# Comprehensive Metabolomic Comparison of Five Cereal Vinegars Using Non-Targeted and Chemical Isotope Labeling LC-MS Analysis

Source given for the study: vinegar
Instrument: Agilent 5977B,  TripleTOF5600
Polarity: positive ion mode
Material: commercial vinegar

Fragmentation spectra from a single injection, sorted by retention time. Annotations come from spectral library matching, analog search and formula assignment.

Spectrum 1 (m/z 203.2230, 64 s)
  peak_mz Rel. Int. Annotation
 112.1121      1.00
  84.0817      0.95 C5H10N+
 129.1375      0.31
  58.0678      0.12
  72.0821      0.06 C4H10N+
 170.1089      0.04
  55.0576      0.03
  70.0669      0.03
-> Putatively Spermine (C10H26N4, [M+H]+): C(CCN)NCCCCNCCCN. Compound class: Organic nitrogen compounds / Organonitrogen compounds.

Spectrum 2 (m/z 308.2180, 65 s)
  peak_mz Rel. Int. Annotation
 308.2208      1.00 precursor
 216.1223      0.72 C10H18NO4+ (C3H12N2O lost)
  84.0820      0.49 C5H10N+
 112.1142      0.46
 234.1347      0.31 C10H20NO5+ (C3H10N2 lost)
  72.0832      0.30
 129.1380      0.29 C7H17N2+
 198.1087      0.25 C5H16N3O5+
 272.1998      0.18
 290.2106      0.18
-> C13H30N3O5+; most likely C13H29N3O5 as [M+H]+. No structure assigned. Class: Organooxygen compounds. Confidence 0.93.

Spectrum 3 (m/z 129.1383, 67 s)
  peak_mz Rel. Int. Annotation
  84.0817      1.00 C5H10N+ (C2H7N lost)
 112.1117      0.48 C7H14N+ (NH3 lost)
  55.9361      0.43
  71.9321      0.18
  69.0747      0.13
  58.0661      0.11 C3H8N+ (C4H9N lost)
 129.1357      0.11
  56.0527      0.08
  55.0563      0.08
  72.0824      0.08
-> The ion is C7H17N2+. Class: Organonitrogen compounds. May be an in-source fragment. Confidence 1.00.

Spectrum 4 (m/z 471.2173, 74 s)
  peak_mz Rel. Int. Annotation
 471.2161      1.00 precursor
 225.1210      0.54
 435.1941      0.46
 453.2018      0.45
 369.1746      0.16 C15H29O10+
 212.1281      0.15 C11H18NO3+
 273.1455      0.15 C12H21N2O5+
 230.1370      0.15
 128.0695      0.14
 164.1070      0.14 C10H14NO+
-> The ion is C18H35N2O12+. Confidence 0.92.

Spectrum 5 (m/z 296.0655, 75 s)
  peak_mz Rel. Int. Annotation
 104.1068      1.00 C5H14NO+ choline
 236.9899      0.54
 296.0642      0.41 precursor
  86.0969      0.35 C5H12N+
  71.0739      0.10
  60.0832      0.06
 236.2446      0.04
-> Glycero-3-phosphocholine, C[N+](C)(C)CCOP(=O)([O-])OCC(O)CO; C8H20NO6P, [M+K]+. No standard was run. Class: Glycerophospholipids. Confidence 0.94.
Chance of each structure for C8H20NO6P [M+K]+: Glycero-3-phosphocholine, C[N+](C)(C)CCOP(=O)([O-])OCC(O)CO 0.94 | something else 0.06

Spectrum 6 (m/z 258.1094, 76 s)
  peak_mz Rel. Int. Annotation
 124.9996      1.00 C2H6O4P+
 104.1070      0.95 C5H14NO+
  86.0972      0.56 C5H12N+
  98.9842      0.46  H4O4P+
 184.0726      0.39 C5H15NO4P+ (C3H6O2 lost)
 166.0627      0.29 C5H13NO3P+ (C3H8O3 lost)
  71.0742      0.27
  60.0830      0.20
 258.1079      0.16 precursor
  80.9747      0.10  H2O3P+
-> Neutral formula C8H20NO6P ([M+H]+); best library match Glycero-3-phosphocholine, SMILES C(O)C(O)COP(=O)([O-])OCC[N+](C)(C)C. Ambiguous: LPE O-3:0 (CCCOCC(O)COP(=O)(O)OCCN) fits too.

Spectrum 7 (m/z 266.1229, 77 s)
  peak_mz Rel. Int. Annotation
 248.1127      1.00 C10H18NO6+ (H2O lost)
 230.1026      0.41 C10H16NO5+ (2 H2O lost)
  98.0605      0.24 C5H8NO+
 182.0775      0.23
  87.0452      0.20 C4H7O2+
 176.0809      0.16
 212.0904      0.15
 194.0810      0.13 C10H12NO3+ (H8O4 lost)
  70.0672      0.12
 249.0947      0.11
-> C10H20NO7+; most likely C10H19NO7 as [M+H]+. No structure assigned. Class: Carboxylic acids and derivatives. Confidence 0.96.
Chance of each structure for C10H19NO7 [M+H]+: 1-[(3-carboxypropyl)amino]-1-deoxy-fructofuranose, O=C(O)CCCNCC1(O)OC(CO)C(O)C1O 0.30 | O=C(O)CCCNCC1(O)OCC(O)C(O)C1O 0.09 | O=C(O)CCCNC1C(O)OC(CO)C(O)C1O 0.06 | O=C(O)CCCNCC(=O)C(O)C(O)C(O)CO 0.04 | O=C(O)CCCNCC1OC(O)(CO)C(O)C1O 0.03 | something else 0.48

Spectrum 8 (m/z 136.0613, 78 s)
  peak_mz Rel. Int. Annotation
 119.0353      1.00 C5H3N4+ (NH3 lost)
 136.0616      0.79 precursor
  92.0252      0.48 C4H2N3+ (CH4N2 lost)
  65.0154      0.46
  67.0312      0.19
  94.0405      0.13 C4H4N3+ (CH2N2 lost)
  55.0327      0.09
 109.0502      0.07 C4H5N4+ (HCN lost)
  77.0139      0.07
  82.0404      0.04
-> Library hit: Adenine; C5H5N5; [M+H]+; Nc1ncnc2[nH]cnc12.

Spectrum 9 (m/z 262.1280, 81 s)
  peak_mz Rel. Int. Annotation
 216.1231      1.00 C10H18NO4+ (CH2O2 lost)
 244.1164      0.58
 198.1124      0.42 C10H16NO3+ (CH2O2 + H2O lost)
  72.0822      0.31
  84.0819      0.18 C5H10N+
 262.1250      0.18
 161.0669      0.16
  87.0342      0.14
 150.0915      0.13 C9H12NO+
 143.0581      0.13
-> The ion is C11H20NO6+. Class: Carboxylic acids and derivatives. Confidence 1.00.
Chance of each structure for C11H21NO7 [M+H-H2O]+: N-(1-Deoxy-1-fructosyl)valine, CC(C)C(NCC1(O)OC(CO)C(O)C1O)C(=O)O 0.15 | CC(C)C(NCC(=O)C(O)C(O)C(O)CO)C(=O)O 0.10 | N-(1-deoxy-fructopyranos-1-yl)-valine betaine, CC(C)C(NCC1(O)OCC(O)C(O)C1O)C(=O)O 0.04 | something else 0.71

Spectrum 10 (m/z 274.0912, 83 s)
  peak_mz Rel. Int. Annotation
  97.0287      1.00 C5H5O2+
 130.0495      0.89 C5H8NO3+
  84.0447      0.73 C4H6NO+
 238.0715      0.69 C11H12NO5+ (2 H2O lost)
 192.0664      0.64 C10H10NO3+ (CH6O4 lost)
 164.0703      0.45 C9H10NO2+
 154.0504      0.40 C7H8NO3+
 114.0550      0.24 C5H8NO2+
 109.0285      0.23 C6H5O2+
 142.0486      0.21
-> The ion is C11H16NO7+. Class: Carboxylic acids and derivatives. Confidence 0.99.

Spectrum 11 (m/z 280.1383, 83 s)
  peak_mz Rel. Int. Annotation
 216.1232      1.00 C10H18NO4+ (CH2O2 + H2O lost)
 244.1175      0.68 C11H18NO5+ (2 H2O lost)
 262.1288      0.55 C11H20NO6+ (H2O lost)
 198.1118      0.46 C10H16NO3+ (CH6O4 lost)
  72.0828      0.22
  84.0821      0.22 C5H10N+
 234.1328      0.15 C10H20NO5+ (CH2O2 lost)
 130.0870      0.15 C6H12NO2+
 150.0919      0.12 C9H12NO+
 196.0974      0.11 C10H14NO3+ (CH8O4 lost)
-> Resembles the [M+H]+ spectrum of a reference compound (CC(C)(C)C(N)C(=O)OCC(=O)C(O)C(O)C(O)CO, m/z 294.1547); the precursor differs by -CH2. (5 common, 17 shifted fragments) Likely C11H21NO7, observed as [M+H]+. Suggests one CH2 fewer (demethylated form or lower homolog). Treat the relationship as a lead only.

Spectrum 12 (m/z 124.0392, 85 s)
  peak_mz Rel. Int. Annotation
  78.0340      1.00 C5H4N+ (CH2O2 lost)
  80.0493      0.81 C5H6N+ (CO2 lost)
 124.0372      0.54
  53.0413      0.31
  51.0253      0.24
  52.0212      0.23
  79.0411      0.18 C5H5N+•
  50.0183      0.15
  52.0322      0.13
 106.0257      0.05
-> [M+H]+, C6H5NO2, O=C(O)c1cccnc1, nicotinic acid [level 2]. (Pyridines and derivatives)

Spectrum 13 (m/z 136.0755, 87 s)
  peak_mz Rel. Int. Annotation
  91.0552      1.00 C7H7+ (CH3NO lost)
  65.0409      0.79
 107.0500      0.60 C7H7O+ (CH3N lost)
  77.0397      0.49 C6H5+ (C2H5NO lost)
 119.0494      0.19 C8H7O+ (NH3 lost)
  51.0264      0.18
  79.0548      0.10 C6H7+ (C2H3NO lost)
 136.0749      0.09 precursor
  63.0250      0.08
 117.0574      0.08
-> The ion is C8H10NO+. May be an in-source fragment. Confidence 1.00.

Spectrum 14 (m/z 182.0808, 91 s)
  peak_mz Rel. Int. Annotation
  91.0554      1.00 C7H7+ benzyl/tropylium
  77.0408      0.47
 136.0754      0.41 C8H10NO+ tyrosine immonium
 119.0496      0.34 C8H7O+ (CH5NO2 lost)
 123.0435      0.27 C7H7O2+ (C2H5NO lost)
  95.0502      0.27 C6H7O+ (piece *c1ccc(O)cc1)
  65.0416      0.25
 107.0500      0.20 C7H7O+ hydroxybenzyl
 147.0431      0.10
  51.0270      0.08
-> Tyrosine, C9H11NO3, [M+H]+, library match (level 2). SMILES NC(Cc1ccc(O)cc1)C(=O)O. Compound class: Organic acids and derivatives / Carboxylic acids and derivatives.

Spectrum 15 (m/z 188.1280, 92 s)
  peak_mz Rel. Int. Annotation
 142.1220      1.00 C8H16NO+ (CH2O2 lost)
  56.0522      0.50
 124.1104      0.38
  70.0663      0.33  C4H8N+
  68.0504      0.30  C4H6N+
  84.0447      0.25 C4H6NO+
 188.1315      0.24
 124.0747      0.18
  72.9376      0.18
  86.1002      0.17
-> C9H18NO3+; most likely C9H17NO3 as [M+H]+. No structure assigned. Class: Carboxylic acids and derivatives. Confidence 0.93.
Chance of each structure for C9H17NO3 [M+H]+: 2-Butenyl-4-methyl-threonine, CC=CCC(C)C(O)C(N)C(=O)O 0.07 | Hyacinthacine A4, CC1CCC2C(O)C(O)C(CO)N12 0.03 | something else 0.90

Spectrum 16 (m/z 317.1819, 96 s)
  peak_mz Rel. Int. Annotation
  86.0969      1.00 C5H12N+
 130.0496      0.96 C5H8NO3+
 187.0715      0.96 C7H11N2O4+
 170.0443      0.92 C7H8NO4+
 204.0968      0.73 C7H14N3O4+
 186.0869      0.72 C7H12N3O3+
  84.0806      0.55 C5H10N+
  84.0464      0.54
 147.0758      0.50 C5H11N2O3+
 129.1053      0.35
-> C13H25N4O5+; most likely C13H24N4O5 as [M+H]+. No structure assigned. Confidence 0.91.

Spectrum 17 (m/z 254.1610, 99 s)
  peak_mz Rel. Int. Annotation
 195.1136      1.00 C10H15N2O2+ (CH5N3 lost)
 254.1621      0.29 precursor
 167.1179      0.28 C9H15N2O+ (C2H5N3O lost)
 125.0713      0.21 C6H9N2O+
  70.0678      0.19
  98.0611      0.14 C5H8NO+
 194.1299      0.08 C10H16N3O+ (CH4N2O lost)
 122.0958      0.05 C8H12N+
 237.1350      0.04 C11H17N4O2+ (NH3 lost)
-> The ion is C11H20N5O2+. Class: Carboxylic acids and derivatives. Confidence 1.00.

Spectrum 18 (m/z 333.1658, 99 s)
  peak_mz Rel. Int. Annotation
  86.0974      1.00 C5H12N+
 132.1027      0.91 C6H14NO2+
 156.0652      0.44 C7H10NO3+
  84.0461      0.16
 226.0407      0.07
 267.1260      0.06
 202.0703      0.06 C8H12NO5+
 128.0669      0.05
 133.1049      0.05
 201.0980      0.05
-> C14H25N2O7+; most likely C14H24N2O7 as [M+H]+. No structure assigned. Class: Carboxylic acids and derivatives. Confidence 0.97.

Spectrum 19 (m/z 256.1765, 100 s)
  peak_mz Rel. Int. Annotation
 197.1276      1.00
 169.1331      0.66 C9H17N2O+ (C2H5N3O lost)
  98.0590      0.22
 152.1078      0.18 C9H14NO+
 124.1133      0.13 C8H14N+
 110.0700      0.12
 239.1522      0.11 C11H19N4O2+ (NH3 lost)
 196.1422      0.09
 127.0885      0.08
  85.0401      0.07 C3H5N2O+
-> C11H22N5O2+; most likely C11H21N5O2 as [M+H]+. No structure assigned. Confidence 0.97.
Chance of each structure for C11H21N5O2 [M+H]+: CC(C)C1NC(=O)C(CCCNC(=N)N)NC1=O (in silico) 0.20 | something else 0.80

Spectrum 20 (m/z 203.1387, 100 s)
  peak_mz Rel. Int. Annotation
  86.0972      1.00 C5H12N+
 130.0636      0.17
 157.0763      0.10
 156.0706      0.05
  69.0715      0.05
  77.0377      0.03
-> C9H19N2O3+; most likely C9H18N2O3 as [M+H]+. No structure assigned. Class: Carboxylic acids and derivatives. Confidence 0.95.
Chance of each structure for C9H18N2O3 [M+H]+: Ala-Ile, CCC(C)C(NC(=O)C(C)N)C(=O)O 0.15 | Ala-Leu, CC(C)CC(NC(=O)C(C)N)C(=O)O 0.04 | something else 0.81

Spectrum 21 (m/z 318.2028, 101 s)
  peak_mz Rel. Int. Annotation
  72.0820      1.00 C4H10N+
 171.1489      0.70 C9H19N2O+
 199.1497      0.21
  70.0661      0.18  C4H8N+
  86.0958      0.13 C5H12N+
 219.1242      0.12 C10H19O5+ (C4H9N3 lost)
 269.1679      0.11
  55.0565      0.10
 199.1382      0.07
 175.1067      0.06 C7H15N2O3+
-> C14H28N3O5+; most likely C14H27N3O5 as [M+H]+. No structure assigned. Confidence 0.90.

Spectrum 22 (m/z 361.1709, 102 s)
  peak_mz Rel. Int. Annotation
 200.1395      1.00 C9H18N3O2+
  86.0976      0.47 C5H12N+
 155.1159      0.42
 183.1123      0.30 C9H15N2O2+
 141.1029      0.23 C7H13N2O+
  69.0721      0.12
 113.1079      0.11 C6H13N2+
 134.0431      0.09
 285.1075      0.08 C12H17N2O6+ (C2H8N2O lost)
 228.1332      0.07 C10H18N3O3+
-> C14H25N4O7+; most likely C14H24N4O7 as [M+H]+. No structure assigned. Class: Polypeptides. Confidence 0.95.

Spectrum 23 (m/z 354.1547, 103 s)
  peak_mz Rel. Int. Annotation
 354.1548      1.00 precursor
 192.1020      0.63 C11H14NO2+
 264.1241      0.21 C14H18NO4+ (C3H6O3 lost)
 174.0910      0.17 C11H12NO+
 132.1010      0.11 C6H14NO2+
  86.0987      0.08
 188.1086      0.05 C12H14NO+
 147.0807      0.04 C10H11O+
 205.1047      0.03
 175.1001      0.03
-> The ion is C17H24NO7+. Confidence 0.99.

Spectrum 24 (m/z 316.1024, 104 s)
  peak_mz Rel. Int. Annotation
 238.0707      1.00 C11H12NO5+ (C2H6O3 lost)
  70.0673      0.42
 150.0611      0.32
 192.0648      0.30 C10H10NO3+
 164.0695      0.26
 114.0535      0.26
 217.1188      0.25
  84.0457      0.19 C4H6NO+
 154.0461      0.19
  97.0290      0.17 C5H5O2+
-> The ion is C13H18NO8+. Confidence 0.98.

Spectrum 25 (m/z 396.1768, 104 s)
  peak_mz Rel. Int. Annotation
 136.0763      1.00 C8H10NO+
 235.1442      0.36 C13H19N2O2+
 297.1030      0.13
  72.0826      0.12
 263.1400      0.11 C14H19N2O3+
  91.0558      0.10
 119.0492      0.06  C8H7O+
 280.0787      0.04
 210.0874      0.04
 182.0923      0.03
-> C18H26N3O7+; most likely C18H25N3O7 as [M+H]+. No structure assigned. Confidence 0.99.
Chance of each structure for C18H25N3O7 [M+H]+: Tyr-Val-Asp, CC(C)C(NC(=O)C(N)Cc1ccc(O)cc1)C(=O)NC(CC(=O)O)C(=O)O 0.44 | something else 0.56

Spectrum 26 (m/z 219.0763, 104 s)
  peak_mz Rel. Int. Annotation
 173.0703      1.00 C10H9N2O+ (CH2O2 lost)
  91.0552      0.79   C7H7+
 118.0655      0.61  C8H8N+
 146.0584      0.59
 145.0767      0.59 C9H9N2+ (C2H2O3 lost)
 201.0648      0.45 C11H9N2O2+ (H2O lost)
 117.0578      0.28 C8H7N+•
 119.0515      0.20
  81.0341      0.17
  65.0409      0.14
-> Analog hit: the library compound | O=C(O)c1ccc(O)c2ncccc12 | [M+H]+ | delta +29.0265 | +CH3N. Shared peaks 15, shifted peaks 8. Ion C11H11N2O3+, neutral C11H10N2O3. The link is tentative.

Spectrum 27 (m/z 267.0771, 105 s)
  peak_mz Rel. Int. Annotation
 120.0807      1.00 C8H10N+
 267.0774      0.47 precursor
 203.0779      0.32
 103.0532      0.26
  77.0390      0.10   C6H5+
 176.0575      0.09
 102.0555      0.09 C4H8NO2+
 177.0084      0.08 C6H6N2NaOS+ (C4H10O2 lost)
 130.9990      0.07
  56.9680      0.06
-> C10H16N2NaO3S+; most likely C10H16N2O3S as [M+Na]+. No structure assigned. This ion alone may not settle the call. Confidence 0.90.

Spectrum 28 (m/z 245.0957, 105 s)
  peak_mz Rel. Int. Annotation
 181.0969      1.00 C9H13N2O2+ (CH4OS lost)
 125.0713      0.40 C6H9N2O+
  70.0667      0.22
 153.1022      0.10 C8H13N2O+ (C2H4O2S lost)
  84.0450      0.05 C4H6NO+
-> C10H17N2O3S+; most likely C10H16N2O3S as [M+H]+. No structure assigned. Confidence 0.95.
Chance of each structure for C10H16N2O3S [M+H]+: Cyclo(L-Pro-OMet), C[S+]([O-])CCC1NC(=O)C2CCCN2C1=O 0.49 | something else 0.51

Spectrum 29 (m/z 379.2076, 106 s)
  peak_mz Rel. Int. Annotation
 295.1656      1.00 C15H23N2O4+ (CH8O4 lost)
 343.1859      0.50 C16H27N2O6+ (2 H2O lost)
 216.1224      0.35 C10H18NO4+
 150.0915      0.35 C9H12NO+
 325.1776      0.25 C16H25N2O5+ (3 H2O lost)
 361.1993      0.18 C16H29N2O7+ (H2O lost)
 198.1122      0.18 C10H16NO3+
 182.1181      0.13 C10H16NO2+
 196.0959      0.13 C10H14NO3+
 180.1023      0.13 C10H14NO2+
-> C16H31N2O8+; most likely C16H30N2O8 as [M+H]+. No structure assigned. Class: Carboxylic acids and derivatives. Confidence 0.97.
Chance of each structure for C16H30N2O8 [M+H]+: CC(C)C(NC(=O)C(NCC(=O)C(O)C(O)C(O)CO)C(C)C)C(=O)O (in silico) 0.15 | CC(C)C(NC(=O)C(NCC1(O)OCC(O)C(O)C1O)C(C)C)C(=O)O (in silico) 0.04 | something else 0.81

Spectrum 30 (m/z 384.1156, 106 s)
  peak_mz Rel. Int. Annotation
 252.0717      1.00
 162.0775      0.33
 188.0578      0.24 C8H6N5O+
 136.0625      0.19 C5H6N5+
 206.0453      0.18
 192.0506      0.15
 234.0628      0.15
 384.1128      0.13 precursor
 182.0905      0.12
 210.0830      0.11
-> [M+H]+ of C14H17N5O8. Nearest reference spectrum S-N6-succinyladenosine, O=C(O)CC(Nc1ncnc2c1ncn2C1OC(CO)C(O)C1O)C(=O)O; the fit is partial, so an isomer is as likely.

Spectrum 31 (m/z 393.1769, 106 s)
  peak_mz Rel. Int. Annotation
 136.0749      1.00
 196.0596      0.65
 233.0920      0.58 C12H13N2O3+
 278.1123      0.40 C13H16N3O4+
 261.0906      0.20 C16H11N3O+•
 116.0712      0.17 C5H10NO2+
 171.0767      0.16 C7H11N2O3+
 188.0672      0.13 C6H10N3O4+
  91.0565      0.12
  70.0661      0.12  C4H8N+
-> C18H25N4O6+; most likely C18H24N4O6 as [M+H]+. No structure assigned. Confidence 0.94.
Chance of each structure for C18H24N4O6 [M+H]+: Tyr-Asn-Pro, NC(=O)CC(NC(=O)C(N)Cc1ccc(O)cc1)C(=O)N1CCCC1C(=O)O 0.50 | something else 0.50

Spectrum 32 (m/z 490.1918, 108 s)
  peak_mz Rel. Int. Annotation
 310.1293      1.00 C15H20NO6+
 292.1181      0.68 C15H18NO5+
 472.1815      0.62 C21H30NO11+ (H2O lost)
 264.1234      0.37 C14H18NO4+
 244.0960      0.20 C14H14NO3+
 120.0819      0.13 C8H10N+
 246.1118      0.12 C14H16NO3+
 132.0816      0.12 C9H10N+
 166.0859      0.11 C9H12NO2+
 178.0842      0.07
-> C21H32NO12+; most likely C21H31NO12 as [M+H]+. No structure assigned. Confidence 0.96.
Chance of each structure for C21H31NO12 [M+H]+: O=C(O)C(Cc1ccccc1)NCC1(O)OCC(O)C(OC2OC(CO)C(O)C(O)C2O)C1O 0.24 | O=C(O)C(Cc1ccccc1)NCC1(O)OC(CO)C(OC2OC(CO)C(O)C(O)C2O)C1O (in silico) 0.06 | something else 0.70

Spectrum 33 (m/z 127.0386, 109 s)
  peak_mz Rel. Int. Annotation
  68.9983      1.00 C3HO2+ (C3H6O lost)
 127.0380      0.83 precursor
  53.0051      0.31
  55.0201      0.27
  53.0408      0.23
  71.0127      0.18 C3H3O2+ (C3H4O lost)
 109.0257      0.17
  83.0123      0.12 C4H3O2+ (C2H4O lost)
  51.0260      0.11
  81.0344      0.10 C5H5O+ (CH2O2 lost)
-> The ion is C6H7O3+. Confidence 0.99.

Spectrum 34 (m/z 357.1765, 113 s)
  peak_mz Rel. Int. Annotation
 130.0496      1.00 C5H8NO3+
 147.0766      0.70 C5H11N2O3+
  84.0455      0.61 C4H6NO+
 183.1131      0.56 C9H15N2O2+
 244.1297      0.47 C10H18N3O4+
  72.0828      0.23
 138.0902      0.12 C6H10N4+•
  70.0676      0.11
 247.0446      0.08
 211.1084      0.07 C10H15N2O3+
-> C15H25N4O6+; most likely C15H24N4O6 as [M+H]+. No structure assigned. Confidence 0.99.

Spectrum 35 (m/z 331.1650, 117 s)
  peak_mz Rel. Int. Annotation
 120.0807      1.00 C8H10N+
 166.0854      0.47 C9H12NO2+
 103.0547      0.11   C8H7+
 131.0484      0.04
 149.0589      0.04
-> The ion is C18H23N2O4+. Class: Carboxylic acids and derivatives. Confidence 1.00.
Chance of each structure for C9H11NO2 [2M+H]+: Phenylalanine, NC(Cc1ccccc1)C(=O)O 0.30 | something else 0.70

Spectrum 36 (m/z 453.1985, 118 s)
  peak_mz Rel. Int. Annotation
 227.1024      1.00 C10H15N2O4+
 116.0713      0.26 C5H10NO2+
 181.0989      0.14 C9H13N2O2+
 209.0941      0.12 C10H13N2O3+
  84.0457      0.08 C4H6NO+
  70.0674      0.07
-> The ion is C20H29N4O8+. Confidence 0.93.

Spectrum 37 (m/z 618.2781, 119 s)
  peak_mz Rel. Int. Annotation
 227.1040      1.00 C10H15N2O4+
 166.0866      0.43 C9H12NO2+
 392.1847      0.22
 120.0824      0.15
 453.1962      0.11
 453.1088      0.08
 209.0936      0.07 C10H13N2O3+
 116.0719      0.06 C5H10NO2+
 181.0985      0.04 C9H13N2O2+
-> C29H40N5O10+; most likely C29H39N5O10 as [M+H]+. No structure assigned. Confidence 0.95.
Chance of each structure for C29H39N5O10 [M+H]+: NC(CCC(=O)O)C(=O)N1CCCC1C(=O)N1CCCC1C(=O)NC(CCC(=O)O)C(=O)NC(Cc1ccccc1)C(=O)O (in silico) 0.17 | something else 0.83

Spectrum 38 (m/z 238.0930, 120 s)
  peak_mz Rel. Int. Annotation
 192.0892      1.00 C8H10N5O+ (CH2O2 lost)
 175.0612      0.39 C8H7N4O+ (CH5NO2 lost)
 135.0307      0.26 C5H3N4O+
 119.0374      0.08
 148.0456      0.07
 110.0336      0.06
  72.9388      0.05
 146.1051      0.04
 174.0813      0.04
 238.0966      0.04 precursor
-> C9H12N5O3+; most likely C9H11N5O3 as [M+H]+. No structure assigned. Class: Imidazopyrimidines. Confidence 0.97.
Chance of each structure for C9H11N5O3 [M+H]+: 2-[(6-oxo-1,7-dihydropurin-2-yl)amino]butanoic acid, CCC(Nc1nc2nc[nH]c2c(=O)[nH]1)C(=O)O 0.45 | Sepiapterin, CC(O)C(=O)C1=Nc2c([nH]c(N)nc2=O)NC1 0.10 | CC1(O)Nc2nc3nc[nH]c3c(=O)n2C1(C)O 0.06 | something else 0.39
